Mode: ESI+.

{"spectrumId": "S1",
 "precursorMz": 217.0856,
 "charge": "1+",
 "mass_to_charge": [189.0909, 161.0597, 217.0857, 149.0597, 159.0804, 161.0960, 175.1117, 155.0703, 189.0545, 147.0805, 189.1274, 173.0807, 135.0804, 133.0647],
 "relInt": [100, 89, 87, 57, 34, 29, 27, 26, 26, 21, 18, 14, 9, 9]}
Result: Ion formula C13H13O3+; adduct and structure open. (p = 0.97). tR 6.1 min.
Annotated peaks: m/z 133.0647 C9H9O+ (C4H4O2 lost); m/z 135.0804 C9H11O+ (C4H2O2 lost); m/z 147.0805 C10H11O+ (C3H2O2 lost); m/z 149.0597 C9H9O2+ (C4H4O lost); m/z 159.0804 C11H11O+ (C2H2O2 lost); m/z 161.0597 C10H9O2+ (C3H4O lost); m/z 161.0960 C11H13O+ (C2O2 lost); m/z 189.0545 C11H9O3+ (C2H4 lost); m/z 189.0909 C12H13O2+ (CO lost); m/z 217.0857 C13H13O3+ (precursor)

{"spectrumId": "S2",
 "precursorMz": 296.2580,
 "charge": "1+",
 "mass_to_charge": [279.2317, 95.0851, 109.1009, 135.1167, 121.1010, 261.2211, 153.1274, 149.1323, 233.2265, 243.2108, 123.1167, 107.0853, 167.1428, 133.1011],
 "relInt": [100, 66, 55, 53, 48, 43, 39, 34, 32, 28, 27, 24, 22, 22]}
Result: Ion formula C18H34NO2+; adduct and structure open. (p = 1.00). tR 6.1 min.
Annotated peaks: m/z 95.0851 C7H11+; m/z 107.0853 C8H11+ (C10H23NO2 lost); m/z 109.1009 C8H13+ (C10H21NO2 lost); m/z 121.1010 C9H13+ (C9H21NO2 lost); m/z 123.1167 C9H15+ (C9H19NO2 lost); m/z 133.1011 C10H13+ (C8H21NO2 lost); m/z 135.1167 C10H15+ (C8H19NO2 lost); m/z 149.1323 C11H17+ (C7H17NO2 lost); m/z 153.1274 C10H17O+ (C8H17NO lost); m/z 167.1428 C11H19O+ (C7H15NO lost); m/z 233.2265 C17H29+ (CH5NO2 lost); m/z 243.2108 C18H27+ (2 H2O + NH3 lost); m/z 261.2211 C18H29O+ (H2O + NH3 lost); m/z 279.2317 C18H31O2+ (NH3 lost)

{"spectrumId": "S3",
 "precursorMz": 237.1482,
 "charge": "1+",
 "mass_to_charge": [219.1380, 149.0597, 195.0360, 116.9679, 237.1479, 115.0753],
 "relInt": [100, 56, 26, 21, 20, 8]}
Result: Ion formula C14H21O3+; adduct and structure open. (p = 1.00). tR 6.2 min.
Annotated peaks: m/z 115.0753 C6H11O2+ (C8H10O lost); m/z 149.0597 C9H9O2+ (C5H12O lost); m/z 219.1380 C14H19O2+ (H2O lost); m/z 237.1479 C14H21O3+ (precursor)

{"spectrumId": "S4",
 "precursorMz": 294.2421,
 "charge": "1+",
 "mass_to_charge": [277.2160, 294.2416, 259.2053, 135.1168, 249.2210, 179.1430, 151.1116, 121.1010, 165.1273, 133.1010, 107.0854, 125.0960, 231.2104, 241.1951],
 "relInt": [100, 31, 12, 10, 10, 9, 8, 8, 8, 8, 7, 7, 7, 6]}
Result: Ion formula C18H32NO2+; adduct and structure open. (p = 1.00). tR 6.2 min.
Annotated peaks: m/z 107.0854 C8H11+ (C10H21NO2 lost); m/z 121.1010 C9H13+ (C9H19NO2 lost); m/z 125.0960 C8H13O+ (C10H19NO lost); m/z 133.1010 C10H13+ (C8H19NO2 lost); m/z 135.1168 C10H15+ (C8H17NO2 lost); m/z 151.1116 C10H15O+ (C8H17NO lost); m/z 165.1273 C11H17O+ (C7H15NO lost); m/z 179.1430 C12H19O+ (C6H13NO lost); m/z 231.2104 C17H27+ (CH5NO2 lost); m/z 241.1951 C18H25+ (2 H2O + NH3 lost); m/z 249.2210 C17H29O+ (CH3NO lost); m/z 259.2053 C18H27O+ (H2O + NH3 lost); m/z 277.2160 C18H29O2+ (NH3 lost); m/z 294.2416 C18H32NO2+ (precursor)

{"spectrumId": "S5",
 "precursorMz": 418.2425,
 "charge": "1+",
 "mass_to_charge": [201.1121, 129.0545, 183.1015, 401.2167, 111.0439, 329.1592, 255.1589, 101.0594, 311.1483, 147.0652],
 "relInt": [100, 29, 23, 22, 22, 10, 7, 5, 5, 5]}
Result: Level 3: C20H32O8 | [M+NH4]+ | (AA-BD)2 cylic or isomer | O=C1CCCCC(=O)OCCCCOC(=O)CCCCC(=O)OCCCCO1. tR 6.9 min.
Annotated peaks: m/z 101.0594 C5H9O2+; m/z 111.0439 C6H7O2+; m/z 129.0545 C6H9O3+; m/z 147.0652 C6H11O4+; m/z 183.1015 C10H15O3+; m/z 201.1121 C10H17O4+; m/z 255.1589 C14H23O4+ (C6H13NO4 lost); m/z 401.2167 C20H33O8+ (NH3 lost)

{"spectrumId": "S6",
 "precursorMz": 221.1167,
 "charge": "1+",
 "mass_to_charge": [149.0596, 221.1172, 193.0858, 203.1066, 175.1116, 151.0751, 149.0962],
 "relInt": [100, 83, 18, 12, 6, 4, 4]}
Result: Ion formula C13H17O3+; adduct and structure open. (p = 1.00). tR 6.9 min.
Annotated peaks: m/z 149.0596 C9H9O2+ (C4H8O lost); m/z 149.0962 C10H13O+ (C3H4O2 lost); m/z 151.0751 C9H11O2+ (C4H6O lost); m/z 175.1116 C12H15O+ (CH2O2 lost); m/z 193.0858 C11H13O3+ (C2H4 lost); m/z 203.1066 C13H15O2+ (H2O lost); m/z 221.1172 C13H17O3+ (precursor)

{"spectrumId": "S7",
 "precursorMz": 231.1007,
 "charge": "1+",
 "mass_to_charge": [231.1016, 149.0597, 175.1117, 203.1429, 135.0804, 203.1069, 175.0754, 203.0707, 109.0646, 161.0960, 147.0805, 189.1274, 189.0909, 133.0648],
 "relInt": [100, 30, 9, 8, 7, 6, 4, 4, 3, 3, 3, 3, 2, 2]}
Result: Ion formula C14H15O3+; adduct and structure open. (p = 1.00). tR 7.2 min.
Annotated peaks: m/z 109.0646 C7H9O+ (C7H6O2 lost); m/z 133.0648 C9H9O+ (C5H6O2 lost); m/z 135.0804 C9H11O+ (C5H4O2 lost); m/z 147.0805 C10H11O+ (C4H4O2 lost); m/z 149.0597 C9H9O2+ (C5H6O lost); m/z 161.0960 C11H13O+ (C3H2O2 lost); m/z 175.0754 C11H11O2+ (C3H4O lost); m/z 175.1117 C12H15O+ (C2O2 lost); m/z 189.0909 C12H13O2+ (C2H2O lost); m/z 203.0707 C12H11O3+ (C2H4 lost); m/z 203.1069 C13H15O2+ (CO lost); m/z 231.1016 C14H15O3+ (precursor)

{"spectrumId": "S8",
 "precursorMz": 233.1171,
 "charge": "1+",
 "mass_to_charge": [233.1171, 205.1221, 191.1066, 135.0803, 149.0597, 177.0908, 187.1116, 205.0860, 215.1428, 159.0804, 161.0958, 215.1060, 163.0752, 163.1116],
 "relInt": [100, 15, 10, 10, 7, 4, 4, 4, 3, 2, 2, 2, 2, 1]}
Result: Ion formula C14H17O3+; adduct and structure open. (p = 0.99). tR 7.7 min.
Annotated peaks: m/z 135.0803 C9H11O+ (C5H6O2 lost); m/z 149.0597 C9H9O2+ (C5H8O lost); m/z 159.0804 C11H11O+ (C3H6O2 lost); m/z 161.0958 C11H13O+ (C3H4O2 lost); m/z 163.0752 C10H11O2+ (C4H6O lost); m/z 163.1116 C11H15O+ (C3H2O2 lost); m/z 177.0908 C11H13O2+ (C3H4O lost); m/z 187.1116 C13H15O+ (CH2O2 lost); m/z 191.1066 C12H15O2+ (C2H2O lost); m/z 205.0860 C12H13O3+ (C2H4 lost); m/z 205.1221 C13H17O2+ (CO lost); m/z 215.1060 C14H15O2+ (H2O lost); m/z 233.1171 C14H17O3+ (precursor)

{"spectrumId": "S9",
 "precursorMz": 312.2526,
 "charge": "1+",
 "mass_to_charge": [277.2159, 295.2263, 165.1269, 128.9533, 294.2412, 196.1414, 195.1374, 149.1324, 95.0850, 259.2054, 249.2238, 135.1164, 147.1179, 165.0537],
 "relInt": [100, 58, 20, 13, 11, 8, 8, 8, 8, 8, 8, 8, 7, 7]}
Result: Ion formula C18H34NO3+; adduct and structure open. (p = 1.00). tR 7.9 min.
Possible structures for C18H30O3 [M+NH4]+ (probability): 8-(5-hexylfuran-2-yl)octanoic acid, CCCCCCc1ccc(CCCCCCCC(=O)O)o1 (9%); something else (91%)
Annotated peaks: m/z 95.0850 C7H11+; m/z 135.1164 C10H15+ (C8H19NO3 lost); m/z 149.1324 C11H17+ (C7H17NO3 lost); m/z 165.1269 C11H17O+ (C7H17NO2 lost); m/z 195.1374 C12H19O2+ (C6H15NO lost); m/z 259.2054 C18H27O+ (2 H2O + NH3 lost); m/z 277.2159 C18H29O2+ (H2O + NH3 lost); m/z 294.2412 C18H32NO2+ (H2O lost); m/z 295.2263 C18H31O3+ (NH3 lost)

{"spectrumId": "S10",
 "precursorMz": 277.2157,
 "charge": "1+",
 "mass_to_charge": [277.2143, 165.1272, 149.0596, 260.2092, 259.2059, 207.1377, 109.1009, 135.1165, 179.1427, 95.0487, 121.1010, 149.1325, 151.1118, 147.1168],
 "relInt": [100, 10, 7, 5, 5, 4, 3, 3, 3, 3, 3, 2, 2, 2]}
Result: Ion formula C18H29O2+; adduct and structure open. (p = 1.00). tR 7.9 min.
Annotated peaks: m/z 95.0487 C6H7O+ (C12H22O lost); m/z 109.1009 C8H13+ (C10H16O2 lost); m/z 121.1010 C9H13+ (C9H16O2 lost); m/z 135.1165 C10H15+ (C8H14O2 lost); m/z 147.1168 C11H15+ (C7H14O2 lost); m/z 149.0596 C9H9O2+ (C9H20 lost); m/z 149.1325 C11H17+ (C7H12O2 lost); m/z 151.1118 C10H15O+ (C8H14O lost); m/z 165.1272 C11H17O+ (C7H12O lost); m/z 179.1427 C12H19O+ (C6H10O lost); m/z 207.1377 C13H19O2+ (C5H10 lost); m/z 259.2059 C18H27O+ (H2O lost); m/z 277.2143 C18H29O2+ (precursor)

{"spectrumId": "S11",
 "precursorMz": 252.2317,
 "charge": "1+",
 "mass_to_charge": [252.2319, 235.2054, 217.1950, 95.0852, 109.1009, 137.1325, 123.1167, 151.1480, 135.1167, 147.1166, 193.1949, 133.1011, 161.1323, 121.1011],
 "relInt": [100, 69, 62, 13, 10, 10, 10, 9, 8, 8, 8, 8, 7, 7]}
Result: Ion formula C16H30NO+; adduct and structure open. Likely class: Fatty Acyls. (p = 0.98). tR 8.0 min.
Annotated peaks: m/z 95.0852 C7H11+ (C9H19NO lost); m/z 109.1009 C8H13+ (C8H17NO lost); m/z 121.1011 C9H13+ (C7H17NO lost); m/z 123.1167 C9H15+ (C7H15NO lost); m/z 133.1011 C10H13+ (C6H17NO lost); m/z 135.1167 C10H15+ (C6H15NO lost); m/z 137.1325 C10H17+ (C6H13NO lost); m/z 151.1480 C11H19+ (C5H11NO lost); m/z 193.1949 C14H25+ (C2H5NO lost); m/z 217.1950 C16H25+ (H2O + NH3 lost); m/z 235.2054 C16H27O+ (NH3 lost); m/z 252.2319 C16H30NO+ (precursor)

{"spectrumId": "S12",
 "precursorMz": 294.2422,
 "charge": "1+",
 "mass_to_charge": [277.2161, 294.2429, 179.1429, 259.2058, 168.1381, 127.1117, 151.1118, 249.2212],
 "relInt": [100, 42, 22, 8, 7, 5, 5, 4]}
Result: Ion formula C18H32NO2+; adduct and structure open. (p = 1.00). tR 8.5 min.
Annotated peaks: m/z 127.1117 C8H15O+ (C10H17NO lost); m/z 151.1118 C10H15O+ (C8H17NO lost); m/z 168.1381 C10H18NO+ (C8H14O lost); m/z 179.1429 C12H19O+ (C6H13NO lost); m/z 249.2212 C17H29O+ (CH3NO lost); m/z 259.2058 C18H27O+ (H2O + NH3 lost); m/z 277.2161 C18H29O2+ (NH3 lost); m/z 294.2429 C18H32NO2+ (precursor)

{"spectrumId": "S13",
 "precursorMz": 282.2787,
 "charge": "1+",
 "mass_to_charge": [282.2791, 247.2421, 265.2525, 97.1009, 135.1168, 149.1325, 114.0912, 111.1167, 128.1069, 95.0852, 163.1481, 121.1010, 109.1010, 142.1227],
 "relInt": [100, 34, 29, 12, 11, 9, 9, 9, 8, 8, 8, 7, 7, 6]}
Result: Lipid FA 18:1 amide (C18H35NO, [M+H]+), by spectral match. The chain is known only by its carbons and double bonds. tR 8.6 min.
Annotated peaks: m/z 95.0852 C7H11+ (C11H25NO lost); m/z 97.1009 C7H13+ (C11H23NO lost); m/z 109.1010 C8H13+ (C10H23NO lost); m/z 111.1167 C8H15+ (C10H21NO lost); m/z 114.0912 C6H12NO+ (C12H24 lost); m/z 121.1010 C9H13+ (C9H23NO lost); m/z 128.1069 C7H14NO+ (C11H22 lost); m/z 135.1168 C10H15+ (C8H21NO lost); m/z 142.1227 C8H16NO+ (C10H20 lost); m/z 149.1325 C11H17+ (C7H19NO lost); m/z 247.2421 C18H31+ (H2O + NH3 lost); m/z 265.2525 C18H33O+ (NH3 lost); m/z 282.2791 C18H36NO+ (precursor)

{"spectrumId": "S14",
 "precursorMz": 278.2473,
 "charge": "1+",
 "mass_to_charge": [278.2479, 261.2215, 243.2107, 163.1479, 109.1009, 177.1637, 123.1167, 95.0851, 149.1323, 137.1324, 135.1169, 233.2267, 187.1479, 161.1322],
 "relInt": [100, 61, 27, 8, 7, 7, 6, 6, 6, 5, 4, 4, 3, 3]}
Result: Ion formula C18H32NO+; adduct and structure open. (p = 0.99). tR 8.9 min.
Annotated peaks: m/z 95.0851 C7H11+ (C11H21NO lost); m/z 109.1009 C8H13+ (C10H19NO lost); m/z 123.1167 C9H15+ (C9H17NO lost); m/z 135.1169 C10H15+ (C8H17NO lost); m/z 137.1324 C10H17+ (C8H15NO lost); m/z 149.1323 C11H17+ (C7H15NO lost); m/z 161.1322 C12H17+ (C6H15NO lost); m/z 163.1479 C12H19+ (C6H13NO lost); m/z 177.1637 C13H21+ (C5H11NO lost); m/z 233.2267 C17H29+ (CH3NO lost); m/z 243.2107 C18H27+ (H2O + NH3 lost); m/z 261.2215 C18H29O+ (NH3 lost); m/z 278.2479 C18H32NO+ (precursor)

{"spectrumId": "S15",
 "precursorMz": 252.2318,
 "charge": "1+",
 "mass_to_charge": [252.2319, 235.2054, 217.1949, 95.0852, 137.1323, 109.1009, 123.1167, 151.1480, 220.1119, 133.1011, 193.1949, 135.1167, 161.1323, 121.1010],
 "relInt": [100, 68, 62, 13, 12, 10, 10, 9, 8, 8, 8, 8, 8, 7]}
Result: Ion formula C16H30NO+; adduct and structure open. Likely class: Fatty Acyls. (p = 0.98). tR 9.0 min.
Annotated peaks: m/z 95.0852 C7H11+ (C9H19NO lost); m/z 109.1009 C8H13+ (C8H17NO lost); m/z 121.1010 C9H13+ (C7H17NO lost); m/z 123.1167 C9H15+ (C7H15NO lost); m/z 133.1011 C10H13+ (C6H17NO lost); m/z 135.1167 C10H15+ (C6H15NO lost); m/z 137.1323 C10H17+ (C6H13NO lost); m/z 151.1480 C11H19+ (C5H11NO lost); m/z 193.1949 C14H25+ (C2H5NO lost); m/z 217.1949 C16H25+ (H2O + NH3 lost); m/z 235.2054 C16H27O+ (NH3 lost); m/z 252.2319 C16H30NO+ (precursor)

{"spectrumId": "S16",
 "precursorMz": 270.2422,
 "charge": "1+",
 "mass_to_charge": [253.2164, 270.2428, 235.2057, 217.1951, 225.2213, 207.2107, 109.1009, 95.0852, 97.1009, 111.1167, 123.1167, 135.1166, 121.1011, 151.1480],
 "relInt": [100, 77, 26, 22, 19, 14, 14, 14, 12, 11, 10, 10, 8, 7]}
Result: Ion formula C16H32NO2+; adduct and structure open. (p = 0.99). tR 9.4 min.
Annotated peaks: m/z 95.0852 C7H11+ (C9H21NO2 lost); m/z 97.1009 C7H13+ (C9H19NO2 lost); m/z 109.1009 C8H13+ (C8H19NO2 lost); m/z 111.1167 C8H15+ (C8H17NO2 lost); m/z 121.1011 C9H13+ (C7H19NO2 lost); m/z 123.1167 C9H15+ (C7H17NO2 lost); m/z 135.1166 C10H15+ (C6H17NO2 lost); m/z 151.1480 C11H19+ (C5H13NO2 lost); m/z 207.2107 C15H27+ (CH5NO2 lost); m/z 217.1951 C16H25+ (2 H2O + NH3 lost); m/z 225.2213 C15H29O+ (CH3NO lost); m/z 235.2057 C16H27O+ (H2O + NH3 lost); m/z 253.2164 C16H29O2+ (NH3 lost); m/z 270.2428 C16H32NO2+ (precursor)

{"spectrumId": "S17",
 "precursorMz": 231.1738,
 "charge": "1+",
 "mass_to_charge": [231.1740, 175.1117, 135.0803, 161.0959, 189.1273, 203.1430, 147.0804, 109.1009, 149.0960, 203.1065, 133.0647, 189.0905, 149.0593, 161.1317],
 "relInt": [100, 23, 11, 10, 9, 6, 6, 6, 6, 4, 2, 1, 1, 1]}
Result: Ion formula C16H23O+; adduct and structure open. (p = 0.99). tR 9.5 min.
Annotated peaks: m/z 109.1009 C8H13+ (C8H10O lost); m/z 133.0647 C9H9O+ (C7H14 lost); m/z 135.0803 C9H11O+ (C7H12 lost); m/z 147.0804 C10H11O+ (C6H12 lost); m/z 149.0960 C10H13O+ (C6H10 lost); m/z 161.0959 C11H13O+ (C5H10 lost); m/z 161.1317 C12H17+ (C4H6O lost); m/z 175.1117 C12H15O+ (C4H8 lost); m/z 189.1273 C13H17O+ (C3H6 lost); m/z 203.1430 C14H19O+ (C2H4 lost); m/z 231.1740 C16H23O+ (precursor)

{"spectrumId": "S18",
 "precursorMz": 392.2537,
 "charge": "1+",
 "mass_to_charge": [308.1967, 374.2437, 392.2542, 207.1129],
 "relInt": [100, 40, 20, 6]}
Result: Ion C21H34N3O4+, likely [M+H]+ of C21H33N3O4; structure open. Likely class: Benzene and substituted derivatives. (p = 0.99). tR 9.7 min.
Possible structures for C21H33N3O4 [M+H]+ (probability): CC(C)(C)C(=O)Nc1cc(NC(=O)C(C)(C)C)c(O)c(NC(=O)C(C)(C)C)c1 (in silico) (4%); CC(C)CC(=O)Nc1cc(NC(=O)CC(C)C)c(O)c(NC(=O)CC(C)C)c1 (in silico) (4%); CCCCC(=O)Nc1cc(NC(=O)CCCC)c(O)c(NC(=O)CCCC)c1 (in silico) (3%); something else (89%)
Annotated peaks: m/z 207.1129 C11H15N2O2+ (C10H19NO2 lost); m/z 308.1967 C16H26N3O3+ (C5H8O lost); m/z 374.2437 C21H32N3O3+ (H2O lost); m/z 392.2542 C21H34N3O4+ (precursor)

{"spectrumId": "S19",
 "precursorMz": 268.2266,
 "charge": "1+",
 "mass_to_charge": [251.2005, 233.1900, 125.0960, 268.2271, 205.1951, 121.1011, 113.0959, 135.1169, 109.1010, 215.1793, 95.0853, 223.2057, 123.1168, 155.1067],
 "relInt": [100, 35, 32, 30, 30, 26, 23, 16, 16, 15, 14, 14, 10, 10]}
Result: Ion formula C16H30NO2+; adduct and structure open. (p = 0.99). tR 9.8 min.
Annotated peaks: m/z 95.0853 C7H11+ (C9H19NO2 lost); m/z 109.1010 C8H13+ (C8H17NO2 lost); m/z 113.0959 C7H13O+ (C9H17NO lost); m/z 121.1011 C9H13+ (C7H17NO2 lost); m/z 123.1168 C9H15+ (C7H15NO2 lost); m/z 125.0960 C8H13O+ (C8H17NO lost); m/z 135.1169 C10H15+ (C6H15NO2 lost); m/z 155.1067 C9H15O2+ (C7H15N lost); m/z 205.1951 C15H25+ (CH5NO2 lost); m/z 215.1793 C16H23+ (2 H2O + NH3 lost); m/z 223.2057 C15H27O+ (CH3NO lost); m/z 233.1900 C16H25O+ (H2O + NH3 lost); m/z 251.2005 C16H27O2+ (NH3 lost); m/z 268.2271 C16H30NO2+ (precursor)

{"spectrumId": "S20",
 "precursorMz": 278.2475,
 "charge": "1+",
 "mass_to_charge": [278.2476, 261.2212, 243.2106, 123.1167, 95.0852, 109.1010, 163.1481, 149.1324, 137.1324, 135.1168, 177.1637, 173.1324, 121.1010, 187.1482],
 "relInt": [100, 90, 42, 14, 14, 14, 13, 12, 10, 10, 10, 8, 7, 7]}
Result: Ion formula C18H32NO+; adduct and structure open. (p = 0.98). tR 9.9 min.
Annotated peaks: m/z 95.0852 C7H11+ (C11H21NO lost); m/z 109.1010 C8H13+ (C10H19NO lost); m/z 121.1010 C9H13+ (C9H19NO lost); m/z 123.1167 C9H15+ (C9H17NO lost); m/z 135.1168 C10H15+ (C8H17NO lost); m/z 137.1324 C10H17+ (C8H15NO lost); m/z 149.1324 C11H17+ (C7H15NO lost); m/z 163.1481 C12H19+ (C6H13NO lost); m/z 177.1637 C13H21+ (C5H11NO lost); m/z 243.2106 C18H27+ (H2O + NH3 lost); m/z 261.2212 C18H29O+ (NH3 lost); m/z 278.2476 C18H32NO+ (precursor)

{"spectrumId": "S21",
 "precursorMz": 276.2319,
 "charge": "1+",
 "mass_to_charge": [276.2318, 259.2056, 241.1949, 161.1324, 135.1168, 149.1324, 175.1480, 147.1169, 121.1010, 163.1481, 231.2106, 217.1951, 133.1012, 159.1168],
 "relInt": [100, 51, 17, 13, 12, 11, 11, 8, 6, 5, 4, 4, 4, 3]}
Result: Ion formula C18H30NO+; adduct and structure open. (p = 0.98). tR 9.9 min.
Annotated peaks: m/z 121.1010 C9H13+ (C9H17NO lost); m/z 133.1012 C10H13+ (C8H17NO lost); m/z 135.1168 C10H15+ (C8H15NO lost); m/z 147.1169 C11H15+ (C7H15NO lost); m/z 149.1324 C11H17+ (C7H13NO lost); m/z 159.1168 C12H15+ (C6H15NO lost); m/z 161.1324 C12H17+ (C6H13NO lost); m/z 163.1481 C12H19+ (C6H11NO lost); m/z 175.1480 C13H19+ (C5H11NO lost); m/z 217.1951 C16H25+ (C2H5NO lost); m/z 231.2106 C17H27+ (CH3NO lost); m/z 241.1949 C18H25+ (H2O + NH3 lost); m/z 259.2056 C18H27O+ (NH3 lost); m/z 276.2318 C18H30NO+ (precursor)

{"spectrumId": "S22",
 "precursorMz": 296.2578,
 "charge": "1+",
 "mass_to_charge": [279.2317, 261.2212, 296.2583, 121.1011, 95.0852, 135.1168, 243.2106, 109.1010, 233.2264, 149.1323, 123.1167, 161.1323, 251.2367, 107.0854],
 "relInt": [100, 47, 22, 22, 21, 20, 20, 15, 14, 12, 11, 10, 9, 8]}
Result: Ion formula C18H34NO2+; adduct and structure open. (p = 0.99). tR 10.2 min.
Annotated peaks: m/z 95.0852 C7H11+; m/z 107.0854 C8H11+ (C10H23NO2 lost); m/z 109.1010 C8H13+ (C10H21NO2 lost); m/z 121.1011 C9H13+ (C9H21NO2 lost); m/z 123.1167 C9H15+ (C9H19NO2 lost); m/z 135.1168 C10H15+ (C8H19NO2 lost); m/z 149.1323 C11H17+ (C7H17NO2 lost); m/z 161.1323 C12H17+ (C6H17NO2 lost); m/z 233.2264 C17H29+ (CH5NO2 lost); m/z 243.2106 C18H27+ (2 H2O + NH3 lost); m/z 251.2367 C17H31O+ (CH3NO lost); m/z 261.2212 C18H29O+ (H2O + NH3 lost); m/z 279.2317 C18H31O2+ (NH3 lost); m/z 296.2583 C18H34NO2+ (precursor)

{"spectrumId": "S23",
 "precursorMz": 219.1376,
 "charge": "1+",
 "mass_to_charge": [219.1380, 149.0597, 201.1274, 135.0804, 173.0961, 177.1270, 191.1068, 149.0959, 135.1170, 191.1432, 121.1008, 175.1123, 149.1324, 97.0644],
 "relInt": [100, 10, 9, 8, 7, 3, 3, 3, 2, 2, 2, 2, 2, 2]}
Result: Ion formula C14H19O2+; adduct and structure open. (p = 1.00). tR 10.3 min.
Annotated peaks: m/z 97.0644 C6H9O+ (C8H10O lost); m/z 121.1008 C9H13+ (C5H6O2 lost); m/z 135.0804 C9H11O+ (C5H8O lost); m/z 135.1170 C10H15+ (C4H4O2 lost); m/z 149.0597 C9H9O2+ (C5H10 lost); m/z 149.0959 C10H13O+ (C4H6O lost); m/z 149.1324 C11H17+ (C3H2O2 lost); m/z 173.0961 C12H13O+ (C2H6O lost); m/z 175.1123 C12H15O+ (C2H4O lost); m/z 177.1270 C12H17O+ (C2H2O lost); m/z 191.1068 C12H15O2+ (C2H4 lost); m/z 191.1432 C13H19O+ (CO lost); m/z 201.1274 C14H17O+ (H2O lost); m/z 219.1380 C14H19O2+ (precursor)

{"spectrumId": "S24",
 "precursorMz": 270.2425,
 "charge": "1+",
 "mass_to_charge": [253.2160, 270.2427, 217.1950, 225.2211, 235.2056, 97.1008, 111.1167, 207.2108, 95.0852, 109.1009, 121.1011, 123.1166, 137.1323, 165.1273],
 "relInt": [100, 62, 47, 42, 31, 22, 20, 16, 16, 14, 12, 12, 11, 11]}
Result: Ion formula C16H32NO2+; adduct and structure open. (p = 0.99). tR 10.3 min.
Annotated peaks: m/z 95.0852 C7H11+ (C9H21NO2 lost); m/z 97.1008 C7H13+ (C9H19NO2 lost); m/z 109.1009 C8H13+ (C8H19NO2 lost); m/z 111.1167 C8H15+ (C8H17NO2 lost); m/z 121.1011 C9H13+ (C7H19NO2 lost); m/z 123.1166 C9H15+ (C7H17NO2 lost); m/z 137.1323 C10H17+ (C6H15NO2 lost); m/z 207.2108 C15H27+ (CH5NO2 lost); m/z 217.1950 C16H25+ (2 H2O + NH3 lost); m/z 225.2211 C15H29O+ (CH3NO lost); m/z 235.2056 C16H27O+ (H2O + NH3 lost); m/z 253.2160 C16H29O2+ (NH3 lost); m/z 270.2427 C16H32NO2+ (precursor)

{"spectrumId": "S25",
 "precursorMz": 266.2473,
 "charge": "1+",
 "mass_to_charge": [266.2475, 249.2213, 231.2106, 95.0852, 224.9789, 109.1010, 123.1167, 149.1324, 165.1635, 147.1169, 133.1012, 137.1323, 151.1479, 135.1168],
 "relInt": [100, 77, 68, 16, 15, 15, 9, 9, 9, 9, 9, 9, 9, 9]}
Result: Ion formula C17H32NO+; adduct and structure open. (p = 0.96). tR 10.5 min.
Annotated peaks: m/z 95.0852 C7H11+ (C10H21NO lost); m/z 109.1010 C8H13+ (C9H19NO lost); m/z 123.1167 C9H15+ (C8H17NO lost); m/z 133.1012 C10H13+ (C7H19NO lost); m/z 135.1168 C10H15+ (C7H17NO lost); m/z 137.1323 C10H17+ (C7H15NO lost); m/z 149.1324 C11H17+ (C6H15NO lost); m/z 151.1479 C11H19+ (C6H13NO lost); m/z 165.1635 C12H21+ (C5H11NO lost); m/z 231.2106 C17H27+ (H2O + NH3 lost); m/z 249.2213 C17H29O+ (NH3 lost); m/z 266.2475 C17H32NO+ (precursor)

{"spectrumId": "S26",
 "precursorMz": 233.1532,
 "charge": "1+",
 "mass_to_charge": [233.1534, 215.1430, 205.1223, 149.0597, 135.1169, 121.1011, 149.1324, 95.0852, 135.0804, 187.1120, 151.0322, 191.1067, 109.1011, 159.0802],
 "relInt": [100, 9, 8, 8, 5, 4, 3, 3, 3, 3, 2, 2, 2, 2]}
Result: Ion formula C15H21O2+; adduct and structure open. (p = 0.99). tR 10.5 min.
Annotated peaks: m/z 95.0852 C7H11+ (C8H10O2 lost); m/z 109.1011 C8H13+ (C7H8O2 lost); m/z 121.1011 C9H13+ (C6H8O2 lost); m/z 135.0804 C9H11O+ (C6H10O lost); m/z 135.1169 C10H15+ (C5H6O2 lost); m/z 149.0597 C9H9O2+ (C6H12 lost); m/z 149.1324 C11H17+ (C4H4O2 lost); m/z 159.0802 C11H11O+ (C4H10O lost); m/z 187.1120 C13H15O+ (C2H6O lost); m/z 191.1067 C12H15O2+ (C3H6 lost); m/z 205.1223 C13H17O2+ (C2H4 lost); m/z 215.1430 C15H19O+ (H2O lost); m/z 233.1534 C15H21O2+ (precursor)

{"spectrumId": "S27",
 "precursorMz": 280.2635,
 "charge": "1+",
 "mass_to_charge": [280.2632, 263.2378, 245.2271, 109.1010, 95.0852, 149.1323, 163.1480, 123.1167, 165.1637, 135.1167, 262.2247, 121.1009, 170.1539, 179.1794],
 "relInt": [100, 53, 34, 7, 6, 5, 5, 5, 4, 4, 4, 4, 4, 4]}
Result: Ion formula C18H34NO+; adduct and structure open. Likely class: Fatty Acyls. (p = 1.00). tR 10.9 min.
Annotated peaks: m/z 95.0852 C7H11+ (C11H23NO lost); m/z 109.1010 C8H13+ (C10H21NO lost); m/z 121.1009 C9H13+ (C9H21NO lost); m/z 123.1167 C9H15+ (C9H19NO lost); m/z 135.1167 C10H15+ (C8H19NO lost); m/z 149.1323 C11H17+ (C7H17NO lost); m/z 163.1480 C12H19+ (C6H15NO lost); m/z 165.1637 C12H21+ (C6H13NO lost); m/z 170.1539 C10H20NO+ (C8H14 lost); m/z 179.1794 C13H23+ (C5H11NO lost); m/z 245.2271 C18H29+ (H2O + NH3 lost); m/z 263.2378 C18H31O+ (NH3 lost); m/z 280.2632 C18H34NO+ (precursor)

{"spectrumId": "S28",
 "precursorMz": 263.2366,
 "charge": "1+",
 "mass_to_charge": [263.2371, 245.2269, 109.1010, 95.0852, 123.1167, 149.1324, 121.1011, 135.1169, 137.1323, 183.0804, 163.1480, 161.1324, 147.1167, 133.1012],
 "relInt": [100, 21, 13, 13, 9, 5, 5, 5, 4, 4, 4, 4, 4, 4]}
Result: Ion formula C18H31O+; adduct and structure open. Likely class: Fatty Acyls. (p = 1.00). tR 11.4 min.
Annotated peaks: m/z 95.0852 C7H11+ (C11H20O lost); m/z 109.1010 C8H13+ (C10H18O lost); m/z 121.1011 C9H13+ (C9H18O lost); m/z 123.1167 C9H15+ (C9H16O lost); m/z 133.1012 C10H13+ (C8H18O lost); m/z 135.1169 C10H15+ (C8H16O lost); m/z 137.1323 C10H17+ (C8H14O lost); m/z 147.1167 C11H15+ (C7H16O lost); m/z 149.1324 C11H17+ (C7H14O lost); m/z 161.1324 C12H17+ (C6H14O lost); m/z 163.1480 C12H19+ (C6H12O lost); m/z 245.2269 C18H29+ (H2O lost); m/z 263.2371 C18H31O+ (precursor)

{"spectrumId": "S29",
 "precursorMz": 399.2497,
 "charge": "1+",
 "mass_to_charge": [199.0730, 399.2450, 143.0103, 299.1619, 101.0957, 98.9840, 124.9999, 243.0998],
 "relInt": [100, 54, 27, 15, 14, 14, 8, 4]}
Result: Tentative: Tri(butoxyethyl)phosphate (C18H39O7P, [M+H]+), CCCCOCCOP(=O)(OCCOCCCC)OCCOCCCC, or a close isomer. tR 11.6 min.
Annotated peaks: m/z 124.9999 C2H6O4P+; m/z 143.0103 C2H8O5P+; m/z 199.0730 C6H16O5P+; m/z 243.0998 C8H20O6P+ (C10H20O lost); m/z 299.1619 C12H28O6P+ (C6H12O lost)

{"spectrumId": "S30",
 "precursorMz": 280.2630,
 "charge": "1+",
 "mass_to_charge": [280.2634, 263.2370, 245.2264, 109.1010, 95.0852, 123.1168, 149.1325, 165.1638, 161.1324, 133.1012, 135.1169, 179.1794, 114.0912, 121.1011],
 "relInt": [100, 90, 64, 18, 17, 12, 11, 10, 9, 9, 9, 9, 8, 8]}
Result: Ion formula C18H34NO+; adduct and structure open. (p = 1.00). tR 12.0 min.
Annotated peaks: m/z 95.0852 C7H11+ (C11H23NO lost); m/z 109.1010 C8H13+ (C10H21NO lost); m/z 114.0912 C6H12NO+ (C12H22 lost); m/z 121.1011 C9H13+ (C9H21NO lost); m/z 123.1168 C9H15+ (C9H19NO lost); m/z 133.1012 C10H13+ (C8H21NO lost); m/z 135.1169 C10H15+ (C8H19NO lost); m/z 149.1325 C11H17+ (C7H17NO lost); m/z 165.1638 C12H21+ (C6H13NO lost); m/z 179.1794 C13H23+ (C5H11NO lost); m/z 245.2264 C18H29+ (H2O + NH3 lost); m/z 263.2370 C18H31O+ (NH3 lost); m/z 280.2634 C18H34NO+ (precursor)

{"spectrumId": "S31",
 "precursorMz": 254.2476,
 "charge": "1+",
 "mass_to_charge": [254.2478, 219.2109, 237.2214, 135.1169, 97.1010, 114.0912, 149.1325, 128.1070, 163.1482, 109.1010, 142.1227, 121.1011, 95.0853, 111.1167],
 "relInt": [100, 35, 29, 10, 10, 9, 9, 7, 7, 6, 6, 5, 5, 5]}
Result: Ion C16H32NO+, likely [M+H]+ of C16H31NO; structure open. Likely class: Fatty Acyls. (p = 0.91). tR 12.2 min.
Annotated peaks: m/z 95.0853 C7H11+ (C9H21NO lost); m/z 97.1010 C7H13+ (C9H19NO lost); m/z 109.1010 C8H13+ (C8H19NO lost); m/z 111.1167 C8H15+ (C8H17NO lost); m/z 114.0912 C6H12NO+ (C10H20 lost); m/z 121.1011 C9H13+ (C7H19NO lost); m/z 128.1070 C7H14NO+ (C9H18 lost); m/z 135.1169 C10H15+ (C6H17NO lost); m/z 142.1227 C8H16NO+ (C8H16 lost); m/z 219.2109 C16H27+ (H2O + NH3 lost); m/z 237.2214 C16H29O+ (NH3 lost); m/z 254.2478 C16H32NO+ (precursor)

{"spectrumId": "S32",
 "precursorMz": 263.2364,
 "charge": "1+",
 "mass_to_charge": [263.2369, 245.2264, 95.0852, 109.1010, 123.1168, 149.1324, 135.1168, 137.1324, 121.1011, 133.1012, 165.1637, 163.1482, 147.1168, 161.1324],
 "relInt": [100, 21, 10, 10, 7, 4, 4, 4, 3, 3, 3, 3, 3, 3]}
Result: Ion formula C18H31O+; adduct and structure open. Likely class: Fatty Acyls. (p = 1.00). tR 12.5 min.
Annotated peaks: m/z 95.0852 C7H11+ (C11H20O lost); m/z 109.1010 C8H13+ (C10H18O lost); m/z 121.1011 C9H13+ (C9H18O lost); m/z 123.1168 C9H15+ (C9H16O lost); m/z 133.1012 C10H13+ (C8H18O lost); m/z 135.1168 C10H15+ (C8H16O lost); m/z 137.1324 C10H17+ (C8H14O lost); m/z 147.1168 C11H15+ (C7H16O lost); m/z 149.1324 C11H17+ (C7H14O lost); m/z 161.1324 C12H17+ (C6H14O lost); m/z 163.1482 C12H19+ (C6H12O lost); m/z 165.1637 C12H21+ (C6H10O lost); m/z 245.2264 C18H29+ (H2O lost); m/z 263.2369 C18H31O+ (precursor)

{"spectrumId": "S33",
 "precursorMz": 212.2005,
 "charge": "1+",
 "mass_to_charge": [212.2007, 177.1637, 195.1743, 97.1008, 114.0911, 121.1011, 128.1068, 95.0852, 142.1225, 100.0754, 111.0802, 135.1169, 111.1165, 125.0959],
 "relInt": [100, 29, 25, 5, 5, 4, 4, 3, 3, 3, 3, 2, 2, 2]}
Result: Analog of delta-Tridecalactone (CCCCCCCCC1CCCC(=O)O1); mass difference -0.9840, +HN -O. Ion C13H26NO+, neutral C13H25NO. Reads as O replaced by NH (such as acid to amide). The formula is firmer than the structure. tR 12.6 min.
Annotated peaks: m/z 95.0852 C7H11+ (C6H15NO lost); m/z 97.1008 C7H13+ (C6H13NO lost); m/z 100.0754 C5H10NO+ (C8H16 lost); m/z 111.1165 C8H15+ (C5H11NO lost); m/z 114.0911 C6H12NO+ (C7H14 lost); m/z 125.0959 C8H13O+ (C5H13N lost); m/z 128.1068 C7H14NO+ (C6H12 lost); m/z 135.1169 C10H15+ (C3H11NO lost); m/z 142.1225 C8H16NO+ (C5H10 lost); m/z 177.1637 C13H21+ (H2O + NH3 lost); m/z 195.1743 C13H23O+ (NH3 lost); m/z 212.2007 C13H26NO+ (precursor)

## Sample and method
Species: Homo sapiens
MS platform: LTQ Orbitrap Velos
Preparation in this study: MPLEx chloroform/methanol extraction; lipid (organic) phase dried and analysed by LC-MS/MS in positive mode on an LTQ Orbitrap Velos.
Method: lipidomics, positive mode
Material: Calu-3 2B4 cells
Time: 18 hours
Treatment: mock infection
Title: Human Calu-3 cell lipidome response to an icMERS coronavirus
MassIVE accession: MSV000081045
